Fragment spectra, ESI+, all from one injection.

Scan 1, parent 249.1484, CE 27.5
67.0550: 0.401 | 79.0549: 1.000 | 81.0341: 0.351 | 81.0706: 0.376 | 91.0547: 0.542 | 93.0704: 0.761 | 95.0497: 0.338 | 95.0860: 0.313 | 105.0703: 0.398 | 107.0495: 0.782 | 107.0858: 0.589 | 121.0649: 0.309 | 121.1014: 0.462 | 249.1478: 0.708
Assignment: The ion is C15H21O3+. (p = 1.00).
Peak assignments: 67.0550 = C5H7+ (C10H14O3 lost); 79.0549 = C6H7+ (C9H14O3 lost); 81.0341 = C5H5O+ (C10H16O2 lost); 81.0706 = C6H9+ (C9H12O3 lost); 91.0547 = C7H7+ (C8H14O3 lost); 93.0704 = C7H9+ (C8H12O3 lost); 95.0497 = C6H7O+ (C9H14O2 lost); 95.0860 = C7H11+ (C8H10O3 lost); 105.0703 = C8H9+ (C7H12O3 lost); 107.0495 = C7H7O+ (C8H14O2 lost); 107.0858 = C8H11+ (C7H10O3 lost); 121.0649 = C8H9O+ (C7H12O2 lost); 121.1014 = C9H13+ (C6H8O3 lost); 249.1478 = precursor

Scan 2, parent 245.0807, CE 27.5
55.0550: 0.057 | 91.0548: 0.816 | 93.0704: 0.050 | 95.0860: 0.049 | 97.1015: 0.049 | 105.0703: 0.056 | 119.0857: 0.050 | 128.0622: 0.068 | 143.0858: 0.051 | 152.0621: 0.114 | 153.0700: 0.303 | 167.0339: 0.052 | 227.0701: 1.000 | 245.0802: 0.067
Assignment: Ion C14H13O4+, likely [M+H]+ of C14H12O4; structure open. Class: Benzene and substituted derivatives. (p = 0.98).
Peak assignments: 55.0550 = C4H7+ (C10H6O4 lost); 91.0548 = C7H7+ (C7H6O4 lost); 93.0704 = C7H9+ (C7H4O4 lost); 105.0703 = C8H9+ (C6H4O4 lost); 143.0858 = C11H11+ (C3H2O4 lost); 152.0621 = C12H8+•; 153.0700 = C12H9+ (C2H4O4 lost); 167.0339 = C8H7O4+ (C6H6 lost); 227.0701 = C14H11O3+ (H2O lost); 245.0802 = precursor

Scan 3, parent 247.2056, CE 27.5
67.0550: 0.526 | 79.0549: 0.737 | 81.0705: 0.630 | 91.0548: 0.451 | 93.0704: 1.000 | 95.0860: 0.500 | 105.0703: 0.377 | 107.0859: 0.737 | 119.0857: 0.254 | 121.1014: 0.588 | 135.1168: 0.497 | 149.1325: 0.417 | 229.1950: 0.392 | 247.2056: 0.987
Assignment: The ion is C17H27O+. (p = 1.00).
Peak assignments: 67.0550 = C5H7+ (C12H20O lost); 79.0549 = C6H7+ (C11H20O lost); 81.0705 = C6H9+ (C11H18O lost); 91.0548 = C7H7+ (C10H20O lost); 93.0704 = C7H9+ (C10H18O lost); 95.0860 = C7H11+ (C10H16O lost); 105.0703 = C8H9+ (C9H18O lost); 107.0859 = C8H11+ (C9H16O lost); 119.0857 = C9H11+ (C8H16O lost); 121.1014 = C9H13+ (C8H14O lost); 135.1168 = C10H15+ (C7H12O lost); 149.1325 = C11H17+ (C6H10O lost); 229.1950 = C17H25+ (H2O lost); 247.2056 = precursor

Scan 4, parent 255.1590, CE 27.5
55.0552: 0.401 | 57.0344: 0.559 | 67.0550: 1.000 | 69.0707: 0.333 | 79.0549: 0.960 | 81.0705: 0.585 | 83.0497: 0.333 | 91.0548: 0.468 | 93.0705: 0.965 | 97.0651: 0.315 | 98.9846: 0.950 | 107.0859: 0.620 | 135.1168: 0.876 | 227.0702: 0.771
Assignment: The ion is C14H23O4+. (p = 0.99).
Peak assignments: 55.0552 = C4H7+; 57.0344 = C3H5O+ (C11H18O3 lost); 67.0550 = C5H7+ (C9H16O4 lost); 69.0707 = C5H9+ (C9H14O4 lost); 79.0549 = C6H7+ (C8H16O4 lost); 81.0705 = C6H9+ (C8H14O4 lost); 83.0497 = C5H7O+ (C9H16O3 lost); 91.0548 = C7H7+ (C7H16O4 lost); 93.0705 = C7H9+ (C7H14O4 lost); 97.0651 = C6H9O+ (C8H14O3 lost); 107.0859 = C8H11+ (C6H12O4 lost); 135.1168 = C10H15+ (C4H8O4 lost)

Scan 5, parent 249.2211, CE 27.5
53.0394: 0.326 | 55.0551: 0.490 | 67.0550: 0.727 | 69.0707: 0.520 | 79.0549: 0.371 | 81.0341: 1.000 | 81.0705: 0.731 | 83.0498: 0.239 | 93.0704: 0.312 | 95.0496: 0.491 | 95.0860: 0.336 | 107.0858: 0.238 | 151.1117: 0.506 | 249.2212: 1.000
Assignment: The ion is C17H29O+. (p = 1.00).
Peak assignments: 53.0394 = C4H5+ (C13H24O lost); 55.0551 = C4H7+ (C13H22O lost); 67.0550 = C5H7+ (C12H22O lost); 69.0707 = C5H9+ (C12H20O lost); 79.0549 = C6H7+ (C11H22O lost); 81.0341 = C5H5O+ (C12H24 lost); 81.0705 = C6H9+ (C11H20O lost); 83.0498 = C5H7O+ (C12H22 lost); 93.0704 = C7H9+ (C10H20O lost); 95.0496 = C6H7O+ (C11H22 lost); 95.0860 = C7H11+ (C10H18O lost); 107.0858 = C8H11+ (C9H18O lost); 151.1117 = C10H15O+ (C7H14 lost); 249.2212 = precursor

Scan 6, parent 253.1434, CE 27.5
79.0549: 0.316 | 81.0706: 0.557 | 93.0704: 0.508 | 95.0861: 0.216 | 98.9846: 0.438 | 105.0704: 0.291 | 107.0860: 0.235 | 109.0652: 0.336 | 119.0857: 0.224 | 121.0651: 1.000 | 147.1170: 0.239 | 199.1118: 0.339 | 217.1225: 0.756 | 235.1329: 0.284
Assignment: The ion is C14H21O4+. (p = 1.00).
Peak assignments: 79.0549 = C6H7+ (C8H14O4 lost); 81.0706 = C6H9+ (C8H12O4 lost); 93.0704 = C7H9+ (C7H12O4 lost); 95.0861 = C7H11+ (C7H10O4 lost); 105.0704 = C8H9+ (C6H12O4 lost); 107.0860 = C8H11+ (C6H10O4 lost); 109.0652 = C7H9O+ (C7H12O3 lost); 119.0857 = C9H11+ (C5H10O4 lost); 121.0651 = C8H9O+ (C6H12O3 lost); 147.1170 = C11H15+ (C3H6O4 lost); 199.1118 = C14H15O+ (3 H2O lost); 217.1225 = C14H17O2+ (2 H2O lost); 235.1329 = C14H19O3+ (H2O lost)

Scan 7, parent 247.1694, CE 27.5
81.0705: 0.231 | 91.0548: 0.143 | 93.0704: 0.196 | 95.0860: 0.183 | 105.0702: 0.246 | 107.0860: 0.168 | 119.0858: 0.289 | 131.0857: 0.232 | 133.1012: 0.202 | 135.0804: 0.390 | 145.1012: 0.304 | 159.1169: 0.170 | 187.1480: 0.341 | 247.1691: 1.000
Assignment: The ion is C16H23O2+. (p = 1.00).
Peak assignments: 81.0705 = C6H9+ (C10H14O2 lost); 91.0548 = C7H7+ (C9H16O2 lost); 93.0704 = C7H9+ (C9H14O2 lost); 95.0860 = C7H11+ (C9H12O2 lost); 105.0702 = C8H9+ (C8H14O2 lost); 107.0860 = C8H11+ (C8H12O2 lost); 119.0858 = C9H11+ (C7H12O2 lost); 131.0857 = C10H11+ (C6H12O2 lost); 133.1012 = C10H13+ (C6H10O2 lost); 135.0804 = C9H11O+ (C7H12O lost); 145.1012 = C11H13+ (C5H10O2 lost); 159.1169 = C12H15+ (C4H8O2 lost); 187.1480 = C14H19+ (C2H4O2 lost); 247.1691 = precursor

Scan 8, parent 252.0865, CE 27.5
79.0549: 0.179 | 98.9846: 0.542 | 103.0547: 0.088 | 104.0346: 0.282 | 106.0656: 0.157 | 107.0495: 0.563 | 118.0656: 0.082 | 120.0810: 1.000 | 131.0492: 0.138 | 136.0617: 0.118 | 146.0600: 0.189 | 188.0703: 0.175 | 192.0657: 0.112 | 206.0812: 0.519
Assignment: Ion C12H14NO5+, likely [M+H]+ of C12H13NO5; structure open. (p = 0.95).
Peak assignments: 79.0549 = C6H7+ (C6H7NO5 lost); 103.0547 = C8H7+ (C4H7NO5 lost); 104.0346 = C3H6NO3+ (C9H8O2 lost); 106.0656 = C7H8N+ (C5H6O5 lost); 107.0495 = C7H7O+ (C5H7NO4 lost); 118.0656 = C8H8N+ (C4H6O5 lost); 120.0810 = C8H10N+ (C4H4O5 lost); 131.0492 = C9H7O+ (C3H7NO4 lost); 146.0600 = C9H8NO+ (C3H6O4 lost); 188.0703 = C11H10NO2+ (CH2O2 + H2O lost); 192.0657 = C10H10NO3+ (C2H4O2 lost); 206.0812 = C11H12NO3+ (CH2O2 lost)
Chance of each structure for C12H13NO5 [M+H]+: n-carboxyacetyl-d-phenylalanine, O=C(O)CC(=O)NC(Cc1ccccc1)C(=O)O, p=0.34; other, p=0.66

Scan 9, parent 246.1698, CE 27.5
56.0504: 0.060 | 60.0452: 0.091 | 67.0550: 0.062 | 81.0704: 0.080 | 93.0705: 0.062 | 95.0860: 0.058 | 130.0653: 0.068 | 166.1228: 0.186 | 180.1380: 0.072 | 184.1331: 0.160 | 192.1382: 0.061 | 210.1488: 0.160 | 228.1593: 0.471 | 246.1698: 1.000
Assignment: The ion is C12H24NO4+. (p = 0.99).
Peak assignments: 56.0504 = C3H6N+ (C9H18O4 lost); 60.0452 = C2H6NO+ (C10H18O3 lost); 67.0550 = C5H7+ (C7H17NO4 lost); 81.0704 = C6H9+ (C6H15NO4 lost); 93.0705 = C7H9+ (C5H15NO4 lost); 95.0860 = C7H11+ (C5H13NO4 lost); 130.0653 = C9H8N+ (C3H16O4 lost); 166.1228 = C10H16NO+ (C2H8O3 lost); 180.1380 = C11H18NO+ (CH6O3 lost); 184.1331 = C10H18NO2+ (C2H6O2 lost); 192.1382 = C12H18NO+ (3 H2O lost); 210.1488 = C12H20NO2+ (2 H2O lost); 228.1593 = C12H22NO3+ (H2O lost); 246.1698 = precursor

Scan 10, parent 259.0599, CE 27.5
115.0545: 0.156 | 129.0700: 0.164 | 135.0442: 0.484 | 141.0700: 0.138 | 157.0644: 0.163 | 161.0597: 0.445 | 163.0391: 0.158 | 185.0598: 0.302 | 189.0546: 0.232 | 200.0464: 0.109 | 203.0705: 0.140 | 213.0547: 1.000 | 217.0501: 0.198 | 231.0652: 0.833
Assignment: Ion C14H11O5+, likely [M+H]+ of C14H10O5; structure open. (p = 0.85).
Peak assignments: 115.0545 = C9H7+ (C5H4O5 lost); 129.0700 = C10H9+ (C4H2O5 lost); 135.0442 = C8H7O2+ (C6H4O3 lost); 141.0700 = C11H9+ (C3H2O5 lost); 157.0644 = C11H9O+ (C3H2O4 lost); 161.0597 = C10H9O2+ (C4H2O3 lost); 163.0391 = C9H7O3+ (C5H4O2 lost); 185.0598 = C12H9O2+ (C2H2O3 lost); 189.0546 = C11H9O3+ (C3H2O2 lost); 200.0464 = C12H8O3+•; 203.0705 = C12H11O3+ (C2O2 lost); 213.0547 = C13H9O3+ (CH2O2 lost); 217.0501 = C12H9O4+ (C2H2O lost); 231.0652 = C13H11O4+ (CO lost)

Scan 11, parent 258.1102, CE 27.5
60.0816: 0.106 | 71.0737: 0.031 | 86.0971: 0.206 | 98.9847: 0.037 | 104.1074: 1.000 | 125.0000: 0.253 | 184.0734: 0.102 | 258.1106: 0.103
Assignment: C8H20NO6P, seen as [M+H]+. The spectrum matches Glycero-3-phosphocholine, C[N+](C)(C)CCOP(=O)([O-])OCC(O)CO (MSI level 2).
Peak assignments: 60.0816 = C3H10N+ (C5H11O6P lost); 86.0971 = C5H12N+ (C3H9O6P lost); 98.9847 = H4O4P+ (C8H17NO2 lost); 104.1074 = C5H14NO+ (C3H7O5P lost); 125.0000 = C2H6O4P+ (C6H15NO2 lost); 184.0734 = C5H15NO4P+ (C3H6O2 lost); 258.1106 = precursor

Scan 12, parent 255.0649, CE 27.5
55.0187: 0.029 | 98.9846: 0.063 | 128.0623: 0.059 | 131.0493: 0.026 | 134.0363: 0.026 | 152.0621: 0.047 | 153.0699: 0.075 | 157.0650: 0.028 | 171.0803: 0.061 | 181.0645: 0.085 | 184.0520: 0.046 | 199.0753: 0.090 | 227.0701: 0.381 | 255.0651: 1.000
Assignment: Ion C15H11O4+, likely [M+H]+ of C15H10O4; structure open. (p = 0.80).
Peak assignments: 55.0187 = C3H3O+; 128.0623 = C10H8+•; 131.0493 = C9H7O+ (C6H4O3 lost); 152.0621 = C12H8+•; 153.0699 = C12H9+ (C3H2O4 lost); 157.0650 = C11H9O+ (C4H2O3 lost); 171.0803 = C12H11O+ (C3O3 lost); 181.0645 = C13H9O+ (C2H2O3 lost); 184.0520 = C12H8O2+•; 199.0753 = C13H11O2+ (C2O2 lost); 227.0701 = C14H11O3+ (CO lost); 255.0651 = precursor

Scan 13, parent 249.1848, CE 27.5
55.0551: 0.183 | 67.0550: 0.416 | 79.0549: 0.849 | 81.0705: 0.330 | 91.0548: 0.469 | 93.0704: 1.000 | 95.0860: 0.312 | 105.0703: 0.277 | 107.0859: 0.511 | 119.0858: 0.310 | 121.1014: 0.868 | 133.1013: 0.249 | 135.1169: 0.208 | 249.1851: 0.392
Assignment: The ion is C16H25O2+. (p = 1.00).
Peak assignments: 55.0551 = C4H7+ (C12H18O2 lost); 67.0550 = C5H7+ (C11H18O2 lost); 79.0549 = C6H7+ (C10H18O2 lost); 81.0705 = C6H9+ (C10H16O2 lost); 91.0548 = C7H7+ (C9H18O2 lost); 93.0704 = C7H9+ (C9H16O2 lost); 95.0860 = C7H11+ (C9H14O2 lost); 105.0703 = C8H9+ (C8H16O2 lost); 107.0859 = C8H11+ (C8H14O2 lost); 119.0858 = C9H11+ (C7H14O2 lost); 121.1014 = C9H13+ (C7H12O2 lost); 133.1013 = C10H13+ (C6H12O2 lost); 135.1169 = C10H15+ (C6H10O2 lost); 249.1851 = precursor

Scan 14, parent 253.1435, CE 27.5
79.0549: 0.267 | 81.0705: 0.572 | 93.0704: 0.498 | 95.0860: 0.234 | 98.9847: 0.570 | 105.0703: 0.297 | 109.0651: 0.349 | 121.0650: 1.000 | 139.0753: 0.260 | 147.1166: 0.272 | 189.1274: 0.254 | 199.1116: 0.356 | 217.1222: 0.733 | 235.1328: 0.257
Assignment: The ion is C14H21O4+. (p = 1.00).
Peak assignments: 79.0549 = C6H7+ (C8H14O4 lost); 81.0705 = C6H9+ (C8H12O4 lost); 93.0704 = C7H9+ (C7H12O4 lost); 95.0860 = C7H11+ (C7H10O4 lost); 105.0703 = C8H9+ (C6H12O4 lost); 109.0651 = C7H9O+ (C7H12O3 lost); 121.0650 = C8H9O+ (C6H12O3 lost); 139.0753 = C8H11O2+ (C6H10O2 lost); 147.1166 = C11H15+ (C3H6O4 lost); 189.1274 = C13H17O+ (CH2O2 + H2O lost); 199.1116 = C14H15O+ (3 H2O lost); 217.1222 = C14H17O2+ (2 H2O lost); 235.1328 = C14H19O3+ (H2O lost)

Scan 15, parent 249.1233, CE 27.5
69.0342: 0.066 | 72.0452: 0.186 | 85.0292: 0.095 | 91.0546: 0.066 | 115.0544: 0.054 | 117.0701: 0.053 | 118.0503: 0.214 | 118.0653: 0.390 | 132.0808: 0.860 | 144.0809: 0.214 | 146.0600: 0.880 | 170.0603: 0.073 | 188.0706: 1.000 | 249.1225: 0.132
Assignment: Level 3: related to the [M+H]+ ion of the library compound, CC(NC(Cc1c[nH]c2ccccc12)C(=O)O)C(O)O, with -CH2O (-30.0106 Da). So [M+H]+ of C13H16N2O3. The scaffold is a hypothesis.
Peak assignments: 72.0452 = C3H6NO+ (C10H11NO2 lost); 118.0503 = C4H8NO3+ (C9H9N lost); 118.0653 = C8H8N+ (C5H9NO3 lost); 132.0808 = C9H10N+ (C4H7NO3 lost); 144.0809 = C10H10N+ (C3H7NO3 lost); 146.0600 = C9H8NO+ (C4H9NO2 lost); 170.0603 = C11H8NO+ (C2H9NO2 lost); 188.0706 = C11H10NO2+ (C2H7NO lost); 249.1225 = precursor

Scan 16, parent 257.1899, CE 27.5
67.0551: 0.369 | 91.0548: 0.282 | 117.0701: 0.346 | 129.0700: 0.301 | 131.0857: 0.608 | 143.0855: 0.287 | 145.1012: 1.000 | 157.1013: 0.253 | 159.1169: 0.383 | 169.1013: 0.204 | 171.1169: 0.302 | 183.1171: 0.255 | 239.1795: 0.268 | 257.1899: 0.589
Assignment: The ion is C18H25O+. (p = 1.00).
Peak assignments: 67.0551 = C5H7+ (C13H18O lost); 91.0548 = C7H7+ (C11H18O lost); 117.0701 = C9H9+ (C9H16O lost); 129.0700 = C10H9+ (C8H16O lost); 131.0857 = C10H11+ (C8H14O lost); 143.0855 = C11H11+ (C7H14O lost); 145.1012 = C11H13+ (C7H12O lost); 157.1013 = C12H13+ (C6H12O lost); 159.1169 = C12H15+ (C6H10O lost); 169.1013 = C13H13+ (C5H12O lost); 171.1169 = C13H15+ (C5H10O lost); 183.1171 = C14H15+ (C4H10O lost); 239.1795 = C18H23+ (H2O lost); 257.1899 = precursor

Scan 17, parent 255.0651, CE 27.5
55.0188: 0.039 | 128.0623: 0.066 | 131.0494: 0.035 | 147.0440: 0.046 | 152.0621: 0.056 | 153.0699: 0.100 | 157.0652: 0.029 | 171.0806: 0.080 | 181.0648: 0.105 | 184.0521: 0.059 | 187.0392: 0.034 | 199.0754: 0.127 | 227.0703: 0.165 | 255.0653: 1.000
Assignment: Ion C15H11O4+, likely [M+H]+ of C15H10O4; structure open. (p = 0.84).
Peak assignments: 55.0188 = C3H3O+; 128.0623 = C10H8+•; 131.0494 = C9H7O+ (C6H4O3 lost); 147.0440 = C9H7O2+ (C6H4O2 lost); 152.0621 = C12H8+•; 153.0699 = C12H9+ (C3H2O4 lost); 157.0652 = C11H9O+ (C4H2O3 lost); 171.0806 = C12H11O+ (C3O3 lost); 181.0648 = C13H9O+ (C2H2O3 lost); 184.0521 = C12H8O2+•; 187.0392 = C11H7O3+ (C4H4O lost); 199.0754 = C13H11O2+ (C2O2 lost); 227.0703 = C14H11O3+ (CO lost); 255.0653 = precursor

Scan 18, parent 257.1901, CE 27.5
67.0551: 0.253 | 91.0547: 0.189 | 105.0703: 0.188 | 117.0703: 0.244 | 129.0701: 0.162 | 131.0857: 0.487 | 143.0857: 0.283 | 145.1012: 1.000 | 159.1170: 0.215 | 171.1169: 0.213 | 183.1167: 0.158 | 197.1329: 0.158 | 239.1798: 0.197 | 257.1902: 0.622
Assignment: The ion is C18H25O+. (p = 1.00).
Peak assignments: 67.0551 = C5H7+ (C13H18O lost); 91.0547 = C7H7+ (C11H18O lost); 105.0703 = C8H9+ (C10H16O lost); 117.0703 = C9H9+ (C9H16O lost); 129.0701 = C10H9+ (C8H16O lost); 131.0857 = C10H11+ (C8H14O lost); 143.0857 = C11H11+ (C7H14O lost); 145.1012 = C11H13+ (C7H12O lost); 159.1170 = C12H15+ (C6H10O lost); 171.1169 = C13H15+ (C5H10O lost); 183.1167 = C14H15+ (C4H10O lost); 197.1329 = C15H17+ (C3H8O lost); 239.1798 = C18H23+ (H2O lost); 257.1902 = precursor

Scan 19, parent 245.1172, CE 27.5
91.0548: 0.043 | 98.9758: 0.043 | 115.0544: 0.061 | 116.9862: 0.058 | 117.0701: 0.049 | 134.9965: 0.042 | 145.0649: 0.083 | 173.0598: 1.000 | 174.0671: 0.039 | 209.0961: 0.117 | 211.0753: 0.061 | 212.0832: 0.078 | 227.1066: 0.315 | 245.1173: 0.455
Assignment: Ion C15H17O3+, likely [M+H]+ of C15H16O3; structure open. (p = 0.84).
Peak assignments: 91.0548 = C7H7+ (C8H10O3 lost); 115.0544 = C9H7+ (C6H10O3 lost); 117.0701 = C9H9+ (C6H8O3 lost); 145.0649 = C10H9O+ (C5H8O2 lost); 173.0598 = C11H9O2+ (C4H8O lost); 209.0961 = C15H13O+ (2 H2O lost); 211.0753 = C14H11O2+ (CH6O lost); 227.1066 = C15H15O2+ (H2O lost); 245.1173 = precursor
Chance of each structure for C15H16O3 [M+H]+: C=C1C=Cc2cc3c(cc2O1)OC(C(C)(C)O)C3, p=0.22; CC(C)(O)C1Cc2cc(O)c3ccccc3c2O1 (in silico), p=0.12; C=C1C=Cc2cc3c(cc2O1)OC(C)(C)C(O)C3, p=0.07; other, p=0.59

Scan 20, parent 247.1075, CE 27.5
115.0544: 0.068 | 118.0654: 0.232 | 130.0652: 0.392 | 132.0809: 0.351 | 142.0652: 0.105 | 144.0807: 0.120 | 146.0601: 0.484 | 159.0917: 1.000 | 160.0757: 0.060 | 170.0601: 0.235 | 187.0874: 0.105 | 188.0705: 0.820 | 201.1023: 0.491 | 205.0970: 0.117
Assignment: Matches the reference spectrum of N-Acetyltryptophan. Formula C13H14N2O3, ion [M+H]+, structure CC(=O)NC(Cc1c[nH]c2ccccc12)C(=O)O.
Peak assignments: 115.0544 = C9H7+ (C4H8N2O3 lost); 118.0654 = C8H8N+ (C5H7NO3 lost); 130.0652 = C9H8N+ indolylmethyl (quinolinium); 132.0809 = C9H10N+ (C4H5NO3 lost); 142.0652 = C10H8N+ (C3H7NO3 lost); 144.0807 = C10H10N+ (C3H5NO3 lost); 146.0601 = C9H8NO+ (C4H7NO2 lost); 159.0917 = C10H11N2+ tryptophan immonium; 160.0757 = C10H10NO+ (C3H5NO2 lost); 170.0601 = C11H8NO+ (C2H7NO2 lost); 187.0874 = C11H11N2O+ (C2H4O2 lost); 188.0705 = C11H10NO2+ (C2H5NO lost); 201.1023 = C12H13N2O+ (CH2O2 lost); 205.0970 = C11H13N2O2+ (C2H2O lost)

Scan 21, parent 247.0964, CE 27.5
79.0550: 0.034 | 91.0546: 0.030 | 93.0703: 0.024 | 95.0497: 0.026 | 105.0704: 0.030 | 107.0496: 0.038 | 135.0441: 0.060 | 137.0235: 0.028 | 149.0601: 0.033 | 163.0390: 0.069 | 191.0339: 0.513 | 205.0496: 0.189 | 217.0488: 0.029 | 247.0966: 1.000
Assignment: The ion is C14H15O4+. (p = 1.00).
Peak assignments: 79.0550 = C6H7+ (C8H8O4 lost); 91.0546 = C7H7+ (C7H8O4 lost); 93.0703 = C7H9+ (C7H6O4 lost); 95.0497 = C6H7O+ (C8H8O3 lost); 105.0704 = C8H9+ (C6H6O4 lost); 107.0496 = C7H7O+ (C7H8O3 lost); 135.0441 = C8H7O2+ (C6H8O2 lost); 137.0235 = C7H5O3+ (C7H10O lost); 149.0601 = C9H9O2+ (C5H6O2 lost); 163.0390 = C9H7O3+ (C5H8O lost); 191.0339 = C10H7O4+ (C4H8 lost); 205.0496 = C11H9O4+ (C3H6 lost); 247.0966 = precursor

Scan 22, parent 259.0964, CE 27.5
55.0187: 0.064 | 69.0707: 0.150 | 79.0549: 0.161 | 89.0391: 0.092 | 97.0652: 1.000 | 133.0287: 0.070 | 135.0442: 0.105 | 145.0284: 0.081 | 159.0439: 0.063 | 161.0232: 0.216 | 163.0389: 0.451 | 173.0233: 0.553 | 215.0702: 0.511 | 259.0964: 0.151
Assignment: The ion is C15H15O4+. (p = 0.99).
Peak assignments: 55.0187 = C3H3O+; 69.0707 = C5H9+ (C10H6O4 lost); 79.0549 = C6H7+ (C9H8O4 lost); 89.0391 = C7H5+ (C8H10O4 lost); 97.0652 = C6H9O+ (C9H6O3 lost); 133.0287 = C8H5O2+ (C7H10O2 lost); 135.0442 = C8H7O2+ (C7H8O2 lost); 145.0284 = C9H5O2+ (C6H10O2 lost); 159.0439 = C10H7O2+ (C5H8O2 lost); 161.0232 = C9H5O3+ (C6H10O lost); 163.0389 = C9H7O3+ (C6H8O lost); 215.0702 = C13H11O3+ (C2H4O lost); 259.0964 = precursor

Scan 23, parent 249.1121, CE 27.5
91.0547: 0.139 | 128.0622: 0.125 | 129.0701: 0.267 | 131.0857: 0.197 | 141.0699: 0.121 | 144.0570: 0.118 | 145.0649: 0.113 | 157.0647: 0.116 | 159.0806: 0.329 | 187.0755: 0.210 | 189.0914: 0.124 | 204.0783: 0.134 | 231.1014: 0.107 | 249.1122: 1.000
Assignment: The ion is C14H17O4+. (p = 1.00).
Peak assignments: 91.0547 = C7H7+ (C7H10O4 lost); 128.0622 = C10H8+•; 129.0701 = C10H9+ (C4H8O4 lost); 131.0857 = C10H11+ (C4H6O4 lost); 141.0699 = C11H9+ (C3H8O4 lost); 144.0570 = C10H8O+•; 145.0649 = C10H9O+ (C4H8O3 lost); 157.0647 = C11H9O+ (C3H8O3 lost); 159.0806 = C11H11O+ (C3H6O3 lost); 187.0755 = C12H11O2+ (C2H6O2 lost); 189.0914 = C12H13O2+ (C2H4O2 lost); 204.0783 = C12H12O3+•; 231.1014 = C14H15O3+ (H2O lost); 249.1122 = precursor

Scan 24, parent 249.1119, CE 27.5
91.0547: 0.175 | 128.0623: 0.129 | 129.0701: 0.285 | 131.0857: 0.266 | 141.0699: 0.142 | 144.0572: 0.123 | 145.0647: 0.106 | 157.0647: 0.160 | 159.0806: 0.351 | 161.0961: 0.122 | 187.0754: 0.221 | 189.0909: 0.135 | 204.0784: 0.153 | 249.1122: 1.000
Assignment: The ion is C14H17O4+. (p = 1.00).
Peak assignments: 91.0547 = C7H7+ (C7H10O4 lost); 128.0623 = C10H8+•; 129.0701 = C10H9+ (C4H8O4 lost); 131.0857 = C10H11+ (C4H6O4 lost); 141.0699 = C11H9+ (C3H8O4 lost); 144.0572 = C10H8O+•; 145.0647 = C10H9O+ (C4H8O3 lost); 157.0647 = C11H9O+ (C3H8O3 lost); 159.0806 = C11H11O+ (C3H6O3 lost); 161.0961 = C11H13O+ (C3H4O3 lost); 187.0754 = C12H11O2+ (C2H6O2 lost); 189.0909 = C12H13O2+ (C2H4O2 lost); 204.0784 = C12H12O3+•; 249.1122 = precursor

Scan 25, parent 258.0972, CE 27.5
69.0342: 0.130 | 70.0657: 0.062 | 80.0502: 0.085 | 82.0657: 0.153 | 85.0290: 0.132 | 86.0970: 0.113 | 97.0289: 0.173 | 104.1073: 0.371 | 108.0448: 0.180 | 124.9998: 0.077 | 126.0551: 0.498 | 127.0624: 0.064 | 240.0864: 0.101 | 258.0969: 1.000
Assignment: The ion is C11H16NO6+. (p = 1.00).
Peak assignments: 69.0342 = C4H5O+ (C7H11NO5 lost); 70.0657 = C4H8N+ (C7H8O6 lost); 80.0502 = C5H6N+ (C6H10O6 lost); 82.0657 = C5H8N+ (C6H8O6 lost); 85.0290 = C4H5O2+ (C7H11NO4 lost); 86.0970 = C5H12N+ (C6H4O6 lost); 97.0289 = C5H5O2+ (C6H11NO4 lost); 108.0448 = C6H6NO+ (C5H10O5 lost); 126.0551 = C6H8NO2+ (C5H8O4 lost); 240.0864 = C11H14NO5+ (H2O lost); 258.0969 = precursor

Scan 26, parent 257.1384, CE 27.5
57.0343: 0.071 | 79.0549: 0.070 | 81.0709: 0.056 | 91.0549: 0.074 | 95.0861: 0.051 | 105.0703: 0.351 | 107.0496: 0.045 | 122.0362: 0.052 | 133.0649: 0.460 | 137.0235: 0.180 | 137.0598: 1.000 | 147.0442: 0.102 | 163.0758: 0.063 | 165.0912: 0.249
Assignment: Ion C13H21O5+, likely [M+H]+ of C13H20O5; structure open. (p = 0.96).
Peak assignments: 57.0343 = C3H5O+; 79.0549 = C6H7+ (C7H14O5 lost); 81.0709 = C6H9+ (C7H12O5 lost); 91.0549 = C7H7+ (C6H14O5 lost); 95.0861 = C7H11+ (C6H10O5 lost); 105.0703 = C8H9+ (C5H12O5 lost); 107.0496 = C7H7O+ (C6H14O4 lost); 133.0649 = C9H9O+ (C4H12O4 lost); 137.0235 = C7H5O3+ (C6H16O2 lost); 137.0598 = C8H9O2+ (C5H12O3 lost); 163.0758 = C10H11O2+ (C3H10O3 lost); 165.0912 = C10H13O2+ (C3H8O3 lost)
Chance of each structure for C13H20O5 [M+H]+: 2-[4-(3-Hydroxypropyl)-2-methoxyphenoxy]-1,3-propanediol, COc1cc(CCCO)ccc1OC(CO)CO, p=0.50; other, p=0.50

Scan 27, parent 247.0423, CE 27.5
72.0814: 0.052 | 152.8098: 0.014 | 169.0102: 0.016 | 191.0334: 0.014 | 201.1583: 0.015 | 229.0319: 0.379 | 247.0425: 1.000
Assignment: Ion C7H12NaO8+, likely [M+Na]+ of C7H12O8; structure open. (p = 0.93).
Peak assignments: 169.0102 = C5H6NaO5+ (C2H6O3 lost); 229.0319 = C7H10NaO7+ (H2O lost); 247.0425 = precursor
Chance of each structure for C7H12O8 [M+Na]+: 2,3,4,5,6-pentahydroxy-7-oxoheptanoic acid, O=CC(O)C(O)C(O)C(O)C(O)C(=O)O, p=0.08; 2,3-dihydroxy-3-(3,4,5-trihydroxyoxolan-2-yl)propanoic acid, O=C(O)C(O)C(O)C1OC(O)C(O)C1O, p=0.07; 2,3,4,5-tetrahydroxyheptanedioic acid, O=C(O)CC(O)C(O)C(O)C(O)C(=O)O, p=0.04; other, p=0.81

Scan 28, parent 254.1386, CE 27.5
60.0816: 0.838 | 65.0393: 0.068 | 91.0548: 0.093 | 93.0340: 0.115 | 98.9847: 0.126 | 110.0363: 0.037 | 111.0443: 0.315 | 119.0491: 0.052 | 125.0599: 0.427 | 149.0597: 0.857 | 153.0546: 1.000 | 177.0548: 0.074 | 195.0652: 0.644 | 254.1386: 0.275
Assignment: The ion is C13H20NO4+. (p = 1.00).
Peak assignments: 60.0816 = C3H10N+ (C10H10O4 lost); 65.0393 = C5H5+ (C8H15NO4 lost); 91.0548 = C7H7+ (C6H13NO4 lost); 93.0340 = C6H5O+ (C7H15NO3 lost); 111.0443 = C6H7O2+ (C7H13NO2 lost); 119.0491 = C8H7O+ (C5H13NO3 lost); 125.0599 = C7H9O2+ (C6H11NO2 lost); 149.0597 = C9H9O2+ (C4H11NO2 lost); 153.0546 = C8H9O3+ (C5H11NO lost); 177.0548 = C10H9O3+ (C3H11NO lost); 195.0652 = C10H11O4+ (C3H9N lost); 254.1386 = precursor

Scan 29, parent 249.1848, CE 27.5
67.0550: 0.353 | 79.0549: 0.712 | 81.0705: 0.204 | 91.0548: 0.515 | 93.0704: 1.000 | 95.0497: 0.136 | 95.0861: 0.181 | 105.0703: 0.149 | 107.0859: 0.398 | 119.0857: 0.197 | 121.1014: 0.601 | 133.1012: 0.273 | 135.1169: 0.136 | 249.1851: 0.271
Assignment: The ion is C16H25O2+. (p = 1.00).
Peak assignments: 67.0550 = C5H7+ (C11H18O2 lost); 79.0549 = C6H7+ (C10H18O2 lost); 81.0705 = C6H9+ (C10H16O2 lost); 91.0548 = C7H7+ (C9H18O2 lost); 93.0704 = C7H9+ (C9H16O2 lost); 95.0497 = C6H7O+ (C10H18O lost); 95.0861 = C7H11+ (C9H14O2 lost); 105.0703 = C8H9+ (C8H16O2 lost); 107.0859 = C8H11+ (C8H14O2 lost); 119.0857 = C9H11+ (C7H14O2 lost); 121.1014 = C9H13+ (C7H12O2 lost); 133.1012 = C10H13+ (C6H12O2 lost); 135.1169 = C10H15+ (C6H10O2 lost); 249.1851 = precursor

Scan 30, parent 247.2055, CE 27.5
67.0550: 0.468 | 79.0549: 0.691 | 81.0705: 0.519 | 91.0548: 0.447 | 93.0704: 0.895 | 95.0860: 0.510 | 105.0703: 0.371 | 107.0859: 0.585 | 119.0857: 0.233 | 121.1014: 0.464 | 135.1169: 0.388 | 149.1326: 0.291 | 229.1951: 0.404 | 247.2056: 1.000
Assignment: The ion is C17H27O+. (p = 1.00).
Peak assignments: 67.0550 = C5H7+ (C12H20O lost); 79.0549 = C6H7+ (C11H20O lost); 81.0705 = C6H9+ (C11H18O lost); 91.0548 = C7H7+ (C10H20O lost); 93.0704 = C7H9+ (C10H18O lost); 95.0860 = C7H11+ (C10H16O lost); 105.0703 = C8H9+ (C9H18O lost); 107.0859 = C8H11+ (C9H16O lost); 119.0857 = C9H11+ (C8H16O lost); 121.1014 = C9H13+ (C8H14O lost); 135.1169 = C10H15+ (C7H12O lost); 149.1326 = C11H17+ (C6H10O lost); 229.1951 = C17H25+ (H2O lost); 247.2056 = precursor

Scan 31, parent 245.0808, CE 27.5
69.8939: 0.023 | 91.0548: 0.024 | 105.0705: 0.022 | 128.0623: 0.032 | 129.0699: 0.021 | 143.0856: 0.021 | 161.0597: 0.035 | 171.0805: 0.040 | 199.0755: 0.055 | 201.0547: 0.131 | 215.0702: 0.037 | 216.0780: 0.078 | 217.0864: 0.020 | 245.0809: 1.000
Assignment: Ion C14H13O4+, likely [M+H]+ of C14H12O4; structure open. (p = 0.88).
Peak assignments: 91.0548 = C7H7+ (C7H6O4 lost); 105.0705 = C8H9+ (C6H4O4 lost); 128.0623 = C10H8+•; 129.0699 = C10H9+ (C4H4O4 lost); 143.0856 = C11H11+ (C3H2O4 lost); 161.0597 = C10H9O2+ (C4H4O2 lost); 171.0805 = C12H11O+ (C2H2O3 lost); 199.0755 = C13H11O2+ (CH2O2 lost); 201.0547 = C12H9O3+ (C2H4O lost); 215.0702 = C13H11O3+ (CH2O lost); 216.0780 = C13H12O3+•; 217.0864 = C13H13O3+ (CO lost); 245.0809 = precursor
Chance of each structure for C14H12O4 [M+H]+: C=C(CO)C1Cc2cc3ccc(=O)oc3cc2O1, p=0.07; 9-(hydroxymethyl)-4,8-dimethylfuro[2,3-h]chromen-2-one, Cc1oc2ccc3c(C)cc(=O)oc3c2c1CO, p=0.05; 4,8-dimethyl-2-oxo-9H-furo[2,3-h]chromene-8-carbaldehyde, Cc1cc(=O)oc2c3c(ccc12)OC(C)(C=O)C3, p=0.03; other, p=0.85

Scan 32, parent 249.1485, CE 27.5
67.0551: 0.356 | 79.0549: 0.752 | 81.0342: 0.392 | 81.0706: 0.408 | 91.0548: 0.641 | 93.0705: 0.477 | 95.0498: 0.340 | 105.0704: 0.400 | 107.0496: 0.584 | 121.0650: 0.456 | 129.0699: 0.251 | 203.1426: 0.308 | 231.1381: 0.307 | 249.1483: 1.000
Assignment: The ion is C15H21O3+. (p = 1.00).
Peak assignments: 67.0551 = C5H7+ (C10H14O3 lost); 79.0549 = C6H7+ (C9H14O3 lost); 81.0342 = C5H5O+ (C10H16O2 lost); 81.0706 = C6H9+ (C9H12O3 lost); 91.0548 = C7H7+ (C8H14O3 lost); 93.0705 = C7H9+ (C8H12O3 lost); 95.0498 = C6H7O+ (C9H14O2 lost); 105.0704 = C8H9+ (C7H12O3 lost); 107.0496 = C7H7O+ (C8H14O2 lost); 121.0650 = C8H9O+ (C7H12O2 lost); 129.0699 = C10H9+ (C5H12O3 lost); 203.1426 = C14H19O+ (CH2O2 lost); 231.1381 = C15H19O2+ (H2O lost); 249.1483 = precursor

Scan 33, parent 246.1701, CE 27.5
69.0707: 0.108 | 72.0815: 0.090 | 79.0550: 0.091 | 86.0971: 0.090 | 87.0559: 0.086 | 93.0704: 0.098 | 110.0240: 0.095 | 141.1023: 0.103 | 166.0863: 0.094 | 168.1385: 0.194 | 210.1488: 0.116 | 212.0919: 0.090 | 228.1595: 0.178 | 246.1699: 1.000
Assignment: Tentative composition C12H24NO4+. (p = 0.90).
Peak assignments: 69.0707 = C5H9+ (C7H15NO4 lost); 72.0815 = C4H10N+ (C8H14O4 lost); 79.0550 = C6H7+ (C6H17NO4 lost); 86.0971 = C5H12N+ (C7H12O4 lost); 93.0704 = C7H9+ (C5H15NO4 lost); 110.0240 = C5H4NO2+ (C7H20O2 lost); 166.0863 = C9H12NO2+ (C3H12O2 lost); 168.1385 = C10H18NO+ (C2H6O3 lost); 210.1488 = C12H20NO2+ (2 H2O lost); 228.1595 = C12H22NO3+ (H2O lost); 246.1699 = precursor

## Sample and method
Source given for the study: Morus alba
Acquired on: Q Exactive
Title: Reference metabolome of Morus alba, several tissues, redundant spectra removed
